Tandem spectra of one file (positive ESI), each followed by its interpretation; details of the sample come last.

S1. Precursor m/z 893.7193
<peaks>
#1 67.0544/229 "C5H7+"
#2 69.0699/118 "C5H9+"
#3 71.0856/67 "C5H11+"
#4 79.0544/105 "C6H7+"
#5 81.0337/15 "C5H5O+"
#6 81.0699/226 "C6H9+"
#7 83.0855/85 "C6H11+"
#8 85.1012/30 "C6H13+"
#9 86.0966/16
#10 91.0544/54 "C7H7+"
#11 93.0699/92 "C7H9+"
#12 95.0856/197 "C7H11+"
#13 97.1012/51 "C7H13+"
#14 105.0700/31 "C8H9+"
#15 107.0857/26 "C8H11+"
#16 109.1012/91 "C8H13+"
#17 111.0803/17 "C7H11O+"
#18 119.0850/19 "C9H11+"
#19 121.1013/57 "C9H13+"
#20 135.1168/50 "C10H15+"
#21 161.1324/22 "C12H17+"
#22 184.0733/15
#23 227.9321/14
#24 317.2085/287 "C18H30NaO3+"
#25 611.4695/27
#26 637.4815/86 "C39H66NaO5+"
#27 648.0309/15
#28 893.7194/999 "C55H98NaO7+ (precursor)"
</peaks>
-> Ion formula probably C55H98NaO7+. Retention 4.8 min.

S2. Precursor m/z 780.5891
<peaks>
#1 55.0546/155 "C4H7+"
#2 57.0338/131 "C3H5O+"
#3 57.0702/224 "C4H9+"
#4 59.0494/138 "C3H7O+"
#5 67.0544/381 "C5H7+"
#6 69.0700/173 "C5H9+"
#7 71.0856/141 "C5H11+"
#8 79.0543/239 "C6H7+"
#9 81.0699/328 "C6H9+"
#10 83.0855/107 "C6H11+"
#11 85.1012/90 "C6H13+"
#12 86.0963/85 "C5H12N+"
#13 91.0542/266 "C7H7+"
#14 93.0699/248 "C7H9+"
#15 95.0856/243 "C7H11+"
#16 105.0699/136 "C8H9+"
#17 107.0856/88 "C8H11+"
#18 109.1012/80 "C8H13+"
#19 119.0855/107 "C9H11+"
#20 121.1012/86 "C9H13+"
#21 124.9998/70 "C2H6O4P+"
#22 135.1167/65 "C10H15+"
#23 184.0734/352 "C5H15NO4P+"
#24 294.3152/113 "C20H40N+"
#25 361.2721/62
#26 389.3048/999 "C25H41O3+"
#27 392.2918/281 "C20H43NO4P+"
#28 639.5690/189 "C43H75O3+"
</peaks>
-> Composition C45H83NO7P+; not identified further. Class: Glycerophospholipids. Retention 4.3 min.

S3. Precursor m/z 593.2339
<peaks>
#1 79.0545/28
#2 81.0700/24
#3 95.0858/26
#4 105.0701/32
#5 107.0856/24
#6 131.0850/25
#7 143.0856/35
#8 157.1009/31
#9 159.1173/71
#10 183.1173/37
#11 199.1494/24
#12 237.1632/25
#13 239.9640/25
#14 253.1954/256
#15 282.0102/28
#16 290.0143/63
#17 406.0748/27
#18 408.0897/65
#19 420.0971/28
#20 482.1467/32
#21 498.1783/37
#22 500.1519/73
#23 514.1721/127
#24 516.1866/999
#25 534.1966/573
#26 552.2083/775 "C27H29F2N7O2P+"
#27 575.2251/23
#28 593.2346/109 "C29H32F2N8O2P+ (precursor)"
</peaks>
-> Ion C29H32F2N8O2P+; neutral C29H31F2N8O2P, RDBE 18; structure open. Retention 5.9 min.

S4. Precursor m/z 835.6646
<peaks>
#1 67.0544/56 "C5H7+"
#2 69.0700/21
#3 71.0729/201
#4 79.0542/21
#5 81.0700/56 "C6H9+"
#6 86.0964/999 "C5H12N+"
#7 93.0699/22
#8 95.0856/39
#9 124.9998/67
#10 146.9818/428 "C2H5NaO4P+"
#11 184.0734/314
#12 185.0769/48
#13 652.6002/450
#14 776.5922/472 "C44H84NNaO6P+"
#15 835.6633/193 "C47H93N2NaO6P+ (precursor)"
</peaks>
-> Ion C47H93N2NaO6P+, likely [M+Na]+ of C47H93N2O6P; structure open. Class: Sphingolipids. Retention 5.6 min.

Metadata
MS platform: Q Exactive
Run type: pooled QC
Method: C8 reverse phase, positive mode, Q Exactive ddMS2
Dataset: Mice GIMap Small-Intestine Positive
